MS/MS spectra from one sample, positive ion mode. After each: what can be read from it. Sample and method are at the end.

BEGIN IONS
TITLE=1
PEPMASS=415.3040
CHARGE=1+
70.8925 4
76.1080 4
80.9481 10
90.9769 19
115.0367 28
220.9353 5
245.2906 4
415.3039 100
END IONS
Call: No annotation. Retention time: 382 s.

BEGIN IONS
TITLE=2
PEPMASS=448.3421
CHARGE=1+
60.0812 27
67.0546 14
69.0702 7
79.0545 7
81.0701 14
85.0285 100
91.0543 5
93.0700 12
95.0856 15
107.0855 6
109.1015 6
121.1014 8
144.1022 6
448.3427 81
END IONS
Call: C27H45NO4, seen as [M+H]+: CAR 20:4. Class: acylcarnitine. Retention time: 382 s.
Peaks: 60.0812 = C3H10N+; 67.0546 = C5H7+; 69.0702 = C5H9+; 79.0545 = C6H7+; 81.0701 = C6H9+; 85.0285 = C4H5O2+; 91.0543 = C7H7+; 93.0700 = C7H9+; 95.0856 = C7H11+; 107.0855 = C8H11+; 109.1015 = C8H13+; 121.1014 = C9H13+; 144.1022 = C7H14NO2+; 448.3427 = C27H46NO4+ (precursor)

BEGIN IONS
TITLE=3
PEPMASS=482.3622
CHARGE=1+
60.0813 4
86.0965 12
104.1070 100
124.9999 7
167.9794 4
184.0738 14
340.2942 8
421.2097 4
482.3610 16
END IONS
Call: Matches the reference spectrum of LPC O-16:0: C24H52NO6P, ion [M+H]+. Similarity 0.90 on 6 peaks. Retention time: 384 s.
Peaks: 60.0813 = C3H10N+; 86.0965 = C5H12N+; 104.1070 = C5H14NO+; 124.9999 = C2H6O4P+; 184.0738 = C5H15NO4P+; 482.3610 = C24H53NO6P+ (precursor)

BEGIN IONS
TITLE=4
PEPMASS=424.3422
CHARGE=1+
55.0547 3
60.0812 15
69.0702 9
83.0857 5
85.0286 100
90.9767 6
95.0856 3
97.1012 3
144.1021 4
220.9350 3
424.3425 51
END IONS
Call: The ion is C25H46NO4+. Class: Fatty Acyls. Confidence 1.00. Retention time: 384 s.
Peaks: 60.0812 = C3H10N+; 69.0702 = C5H9+; 83.0857 = C6H11+; 85.0286 = C4H5O2+; 144.1021 = C7H14NO2+; 424.3425 = C25H46NO4+ (precursor)

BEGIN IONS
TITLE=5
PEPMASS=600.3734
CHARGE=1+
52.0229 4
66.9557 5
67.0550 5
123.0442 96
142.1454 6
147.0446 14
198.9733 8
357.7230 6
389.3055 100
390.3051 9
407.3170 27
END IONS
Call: Likely formula C31H50O10 ([M+NH4]+, ion C31H54NO10+). Confidence 0.95. Retention time: 386 s.
Peaks: 67.0550 = C5H7+; 123.0442 = C7H7O2+; 147.0446 = C9H7O2+; 389.3055 = C25H41O3+; 407.3170 = C25H43O4+

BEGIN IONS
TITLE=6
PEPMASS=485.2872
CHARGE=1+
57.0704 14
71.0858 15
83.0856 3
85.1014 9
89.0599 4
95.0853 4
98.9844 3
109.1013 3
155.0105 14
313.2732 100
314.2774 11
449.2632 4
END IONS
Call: Level 3: C22H45O9P | [M+H]+ | LPG 16:0 or isomer. Class: lysophosphatidylglycerol. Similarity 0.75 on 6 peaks. Retention time: 388 s.
Peaks: 109.1013 = C8H13+; 155.0105 = C3H8O5P+; 313.2732 = C19H37O3+

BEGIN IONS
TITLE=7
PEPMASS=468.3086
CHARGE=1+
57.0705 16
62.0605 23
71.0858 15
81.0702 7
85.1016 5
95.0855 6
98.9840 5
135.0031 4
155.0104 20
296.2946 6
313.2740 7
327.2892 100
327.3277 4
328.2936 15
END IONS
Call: lysophosphatidylethanolamine; LPE 17:0; C22H46NO7P; [M+H]+. Retention time: 388 s.
Peaks: 57.0705 = C4H9+; 62.0605 = C2H8NO+; 71.0858 = C5H11+; 81.0702 = C6H9+; 85.1016 = C6H13+; 95.0855 = C7H11+; 98.9840 = H4O4P+; 155.0104 = C3H8O5P+; 296.2946 = C19H38NO+; 313.2740 = C19H37O3+; 327.2892 = C20H39O3+

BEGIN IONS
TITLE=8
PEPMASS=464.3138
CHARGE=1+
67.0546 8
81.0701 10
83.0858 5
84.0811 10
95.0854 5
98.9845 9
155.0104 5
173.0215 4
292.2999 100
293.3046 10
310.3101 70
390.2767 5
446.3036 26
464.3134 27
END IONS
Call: Likely formula C23H46NO6P ([M+H]+, ion C23H47NO6P+). Class: Glycerophospholipids. Confidence 0.98. Retention time: 390 s.
Peaks: 67.0546 = C5H7+; 81.0701 = C6H9+; 83.0858 = C6H11+; 84.0811 = C5H10N+; 95.0854 = C7H11+; 98.9845 = H4O4P+; 155.0104 = C3H8O5P+; 173.0215 = C3H10O6P+; 292.2999 = C20H38N+; 310.3101 = C20H40NO+; 390.2767 = C20H41NO4P+ (C3H6O2 lost); 446.3036 = C23H45NO5P+ (H2O lost); 464.3134 = C23H47NO6P+ (precursor)
Ranked candidates for C23H46NO6P [M+H]+: CCCCCC=CCC=CCCCCCCCCNCCOP(=O)(O)OCC(O)CO (in silico) (0.13); other (0.87)

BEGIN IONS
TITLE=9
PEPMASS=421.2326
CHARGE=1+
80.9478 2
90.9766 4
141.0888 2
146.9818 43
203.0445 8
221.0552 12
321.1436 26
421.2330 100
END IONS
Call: Likely formula C18H39O7P ([M+Na]+, ion C18H39NaO7P+). Class: Organic phosphoric acids and derivatives. Confidence 1.00. Retention time: 392 s.
Peaks: 141.0888 = C6H14NaO2+; 146.9818 = C2H5NaO4P+; 203.0445 = C6H13NaO4P+; 221.0552 = C6H15NaO5P+; 321.1436 = C12H27NaO6P+; 421.2330 = C18H39NaO7P+ (precursor)
Ranked candidates for C18H39O7P [M+Na]+: Tri(butoxyethyl)phosphate, CCCCOCCOP(=O)(OCCOCCCC)OCCOCCCC (0.17); other (0.83)

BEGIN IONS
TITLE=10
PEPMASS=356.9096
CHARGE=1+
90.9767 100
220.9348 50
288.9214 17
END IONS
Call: No confident match or formula. Retention time: 393 s.

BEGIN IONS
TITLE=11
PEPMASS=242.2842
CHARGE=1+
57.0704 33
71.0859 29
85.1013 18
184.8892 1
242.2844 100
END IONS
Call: The ion is C16H36N+. Confidence 1.00. Retention time: 397 s.
Peaks: 57.0704 = C4H9+; 71.0859 = C5H11+; 85.1013 = C6H13+; 242.2844 = C16H36N+ (precursor)

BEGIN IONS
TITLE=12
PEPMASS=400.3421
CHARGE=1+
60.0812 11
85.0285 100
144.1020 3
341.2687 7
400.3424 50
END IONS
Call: The ion is C23H46NO4+. Class: Fatty Acyls. Confidence 1.00. Retention time: 398 s.
Peaks: 60.0812 = C3H10N+; 85.0285 = C4H5O2+; 341.2687 = C20H37O4+ (C3H9N lost); 400.3424 = C23H46NO4+ (precursor)

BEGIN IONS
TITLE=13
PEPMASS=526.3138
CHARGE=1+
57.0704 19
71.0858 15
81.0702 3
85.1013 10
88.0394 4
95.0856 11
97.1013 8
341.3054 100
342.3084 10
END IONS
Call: The ion is C24H49NO9P+. Confidence 1.00. Retention time: 398 s.
Peaks: 57.0704 = C4H9+; 71.0858 = C5H11+; 85.1013 = C6H13+; 95.0856 = C7H11+; 97.1013 = C7H13+; 341.3054 = C21H41O3+

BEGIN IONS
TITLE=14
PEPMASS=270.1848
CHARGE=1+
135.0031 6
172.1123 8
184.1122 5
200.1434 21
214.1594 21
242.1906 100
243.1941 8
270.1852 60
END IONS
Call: Likely formula C18H23NO ([M+H]+, ion C18H24NO+). Confidence 0.81. Retention time: 402 s.
Peaks: 172.1123 = C12H14N+ (C6H10O lost); 184.1122 = C13H14N+ (C5H10O lost); 200.1434 = C14H18N+ (C4H6O lost); 214.1594 = C15H20N+ (C3H4O lost); 242.1906 = C17H24N+ (CO lost); 270.1852 = C18H24NO+ (precursor)

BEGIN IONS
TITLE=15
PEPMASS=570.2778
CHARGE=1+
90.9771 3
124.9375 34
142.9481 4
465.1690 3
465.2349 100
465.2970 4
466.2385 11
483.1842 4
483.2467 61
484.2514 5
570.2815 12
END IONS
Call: Unknown. Retention time: 406 s.

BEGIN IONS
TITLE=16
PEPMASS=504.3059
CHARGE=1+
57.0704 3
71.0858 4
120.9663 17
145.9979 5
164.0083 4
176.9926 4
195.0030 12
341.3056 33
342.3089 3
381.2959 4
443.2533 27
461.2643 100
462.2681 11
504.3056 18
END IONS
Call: LPE 18:0, C23H48NO7P, [M+Na]+ (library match). The spectrum gives chain length, not branching or attachment site. Class: lysophosphatidylethanolamine. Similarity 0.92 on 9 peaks. Retention time: 408 s.
Peaks: 145.9979 = C2H6NNaO3P+; 164.0083 = C2H8NNaO4P+; 176.9926 = C3H7NaO5P+; 195.0030 = C3H9NaO6P+; 341.3056 = C21H41O3+; 443.2533 = C21H41NaO6P+ (C2H7NO lost); 461.2643 = C21H43NaO7P+ (C2H5N lost); 504.3056 = C23H48NNaO7P+ (precursor)

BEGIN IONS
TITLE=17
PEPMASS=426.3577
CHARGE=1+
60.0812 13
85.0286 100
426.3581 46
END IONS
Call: The ion is C25H48NO4+. Class: Fatty Acyls. Confidence 1.00. Retention time: 408 s.
Peaks: 60.0812 = C3H10N+; 85.0286 = C4H5O2+; 426.3581 = C25H48NO4+ (precursor)

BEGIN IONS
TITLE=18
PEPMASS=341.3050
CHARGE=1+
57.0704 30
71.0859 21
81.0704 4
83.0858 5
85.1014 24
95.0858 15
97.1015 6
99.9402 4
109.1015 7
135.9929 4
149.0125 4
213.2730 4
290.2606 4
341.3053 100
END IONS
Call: The ion is C21H41O3+. Class: Glycerolipids. Confidence 1.00. Retention time: 409 s.
Peaks: 57.0704 = C4H9+; 71.0859 = C5H11+; 81.0704 = C6H9+; 83.0858 = C6H11+; 85.1014 = C6H13+; 95.0858 = C7H11+; 97.1015 = C7H13+; 109.1015 = C8H13+; 290.2606 = C20H34O+•; 341.3053 = C21H41O3+ (precursor)

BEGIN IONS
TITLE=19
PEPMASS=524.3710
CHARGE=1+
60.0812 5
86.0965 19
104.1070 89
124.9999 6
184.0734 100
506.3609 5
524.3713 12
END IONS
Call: Level 3: LPC 18:0 | C26H54NO7P | [M+H]+. Retention time: 411 s.
Peaks: 60.0812 = C3H10N+; 86.0965 = C5H12N+; 104.1070 = C5H14NO+; 124.9999 = C2H6O4P+; 184.0734 = C5H15NO4P+; 506.3609 = C26H53NO6P+ (H2O lost); 524.3713 = C26H55NO7P+ (precursor)

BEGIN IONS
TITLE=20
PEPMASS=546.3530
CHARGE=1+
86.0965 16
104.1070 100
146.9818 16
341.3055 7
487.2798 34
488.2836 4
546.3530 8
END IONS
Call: The ion is C26H54NNaO7P+. Class: Glycerophospholipids. Confidence 1.00. Retention time: 411 s.
Peaks: 86.0965 = C5H12N+; 104.1070 = C5H14NO+; 146.9818 = C2H5NaO4P+; 341.3055 = C21H41O3+; 487.2798 = C23H45NaO7P+ (C3H9N lost); 546.3530 = C26H54NNaO7P+ (precursor)

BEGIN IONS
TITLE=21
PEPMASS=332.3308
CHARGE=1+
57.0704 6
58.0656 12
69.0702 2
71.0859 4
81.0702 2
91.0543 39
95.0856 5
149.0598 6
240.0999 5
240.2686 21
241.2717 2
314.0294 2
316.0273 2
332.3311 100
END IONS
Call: Benzyl-dimethyl-tetradecylammonium, CCCCCCCCCCCCCC[N+](C)(C)Cc1ccccc1 or a close isomer (C23H42N, [M]+). Class: Benzene and substituted derivatives. Confidence 0.97. Retention time: 411 s.
Peaks: 57.0704 = C4H9+; 58.0656 = C3H8N+; 69.0702 = C5H9+; 71.0859 = C5H11+; 81.0702 = C6H9+; 91.0543 = C7H7+; 95.0856 = C7H11+; 240.2686 = C16H34N+ (C7H8 lost); 332.3311 = C23H42N+ (precursor)
Ranked candidates for C23H42N [M]+: Benzyl-dimethyl-tetradecylammonium, CCCCCCCCCCCCCC[N+](C)(C)Cc1ccccc1 (0.97); other (0.03)

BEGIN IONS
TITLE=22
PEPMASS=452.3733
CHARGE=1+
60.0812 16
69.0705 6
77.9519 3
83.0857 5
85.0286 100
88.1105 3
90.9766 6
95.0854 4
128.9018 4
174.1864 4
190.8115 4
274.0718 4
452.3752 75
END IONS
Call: The ion is C27H50NO4+. Class: Fatty Acyls. Confidence 1.00. Retention time: 418 s.
Peaks: 60.0812 = C3H10N+; 69.0705 = C5H9+; 83.0857 = C6H11+; 85.0286 = C4H5O2+; 452.3752 = C27H50NO4+ (precursor)

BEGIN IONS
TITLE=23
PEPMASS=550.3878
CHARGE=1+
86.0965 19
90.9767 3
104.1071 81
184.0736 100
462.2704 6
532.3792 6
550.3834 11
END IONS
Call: Fragments are those of a lysophosphatidylcholine. Mass fits LPC 20:1, C28H56NO7P, as [M+H]+. Retention time: 419 s.
Peaks: 86.0965 = C5H12N+; 104.1071 = C5H14NO+; 184.0736 = C5H15NO4P+; 550.3834 = C28H57NO7P+ (precursor)

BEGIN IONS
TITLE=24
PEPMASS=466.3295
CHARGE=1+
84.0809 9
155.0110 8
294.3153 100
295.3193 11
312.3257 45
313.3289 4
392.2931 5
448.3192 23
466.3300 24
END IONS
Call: Likely formula C23H48NO6P ([M+H]+, ion C23H49NO6P+). Class: Glycerophospholipids. Confidence 0.96. Retention time: 420 s.
Peaks: 84.0809 = C5H10N+; 155.0110 = C3H8O5P+; 294.3153 = C20H40N+; 312.3257 = C20H42NO+; 392.2931 = C20H43NO4P+ (C3H6O2 lost); 448.3192 = C23H47NO5P+ (H2O lost); 466.3300 = C23H49NO6P+ (precursor)

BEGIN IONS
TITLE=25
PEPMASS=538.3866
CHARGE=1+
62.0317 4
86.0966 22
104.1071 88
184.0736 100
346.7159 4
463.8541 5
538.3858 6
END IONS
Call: LPC 19:0, C27H56NO7P, [M+H]+; lysophosphatidylcholine by its class-specific fragments. Retention time: 432 s.
Peaks: 86.0966 = C5H12N+; 104.1071 = C5H14NO+; 184.0736 = C5H15NO4P+; 538.3858 = C27H57NO7P+ (precursor)

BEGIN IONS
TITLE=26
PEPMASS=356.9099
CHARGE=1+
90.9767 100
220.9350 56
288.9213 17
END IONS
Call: No annotation. Retention time: 434 s.

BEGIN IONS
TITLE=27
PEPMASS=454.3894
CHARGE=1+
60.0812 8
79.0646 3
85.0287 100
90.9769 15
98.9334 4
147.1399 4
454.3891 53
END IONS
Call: The ion is C27H52NO4+. Confidence 1.00. Retention time: 445 s.
Peaks: 60.0812 = C3H10N+; 85.0287 = C4H5O2+; 454.3891 = C27H52NO4+ (precursor)

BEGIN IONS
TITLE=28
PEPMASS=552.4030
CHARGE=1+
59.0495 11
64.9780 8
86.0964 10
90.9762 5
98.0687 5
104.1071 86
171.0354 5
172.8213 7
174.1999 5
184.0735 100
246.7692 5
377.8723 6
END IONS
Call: lysophosphatidylcholine; LPC 20:0; C28H58NO7P; [M+H]+. Retention time: 453 s.
Peaks: 59.0495 = C3H7O+; 86.0964 = C5H12N+; 104.1071 = C5H14NO+; 184.0735 = C5H15NO4P+

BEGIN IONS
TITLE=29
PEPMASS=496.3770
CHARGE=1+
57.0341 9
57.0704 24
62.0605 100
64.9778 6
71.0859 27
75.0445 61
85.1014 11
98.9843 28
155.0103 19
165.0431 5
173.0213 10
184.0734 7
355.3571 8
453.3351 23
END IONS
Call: The ion is C25H55NO6P+. Class: Glycerophospholipids. Confidence 1.00. Retention time: 458 s.
Peaks: 57.0341 = C3H5O+; 57.0704 = C4H9+; 62.0605 = C2H8NO+; 71.0859 = C5H11+; 75.0445 = C3H7O2+; 85.1014 = C6H13+; 98.9843 = H4O4P+; 155.0103 = C3H8O5P+; 173.0213 = C3H10O6P+; 184.0734 = C5H15NO4P+; 355.3571 = C23H47O2+; 453.3351 = C23H50O6P+ (C2H5N lost)

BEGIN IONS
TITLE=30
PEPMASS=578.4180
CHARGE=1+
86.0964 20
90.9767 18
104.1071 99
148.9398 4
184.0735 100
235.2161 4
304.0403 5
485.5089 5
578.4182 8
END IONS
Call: lysophosphatidylcholine; LPC 22:1; C30H60NO7P; [M+H]+. Retention time: 459 s.
Peaks: 86.0964 = C5H12N+; 104.1071 = C5H14NO+; 184.0735 = C5H15NO4P+; 578.4182 = C30H61NO7P+ (precursor)
